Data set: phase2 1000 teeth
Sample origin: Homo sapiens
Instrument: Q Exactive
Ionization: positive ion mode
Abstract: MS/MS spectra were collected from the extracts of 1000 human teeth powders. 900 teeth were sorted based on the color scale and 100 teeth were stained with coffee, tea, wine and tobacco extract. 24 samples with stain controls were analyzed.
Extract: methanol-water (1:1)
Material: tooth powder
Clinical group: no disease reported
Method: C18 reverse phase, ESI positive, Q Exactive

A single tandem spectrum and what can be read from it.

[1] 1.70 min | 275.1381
- 257.1277; 100.0 C15H17N2O2+ (H2O lost)
- 215.0810; 58.9 C12H11N2O2+ (C3H8O lost)
- 275.1378; 10.3 C15H19N2O3+ precursor
- 187.0860; 4.1 C11H11N2O+ (C4H8O2 lost)
- 160.0752; 2.3
- 86.0964; 1.3
- 214.0738; 1.2
- 197.0709; 1.1
- 188.0700; 1.0
Assignment: Ion C15H19N2O3+, likely [M+H]+ of C15H18N2O3; structure open.
Ranked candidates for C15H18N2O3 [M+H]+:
- Imazamethabenz, Cc1ccc(C(=O)O)c(C2=NC(=O)C(C)(C(C)C)N2)c1: 26%
- other: 74%
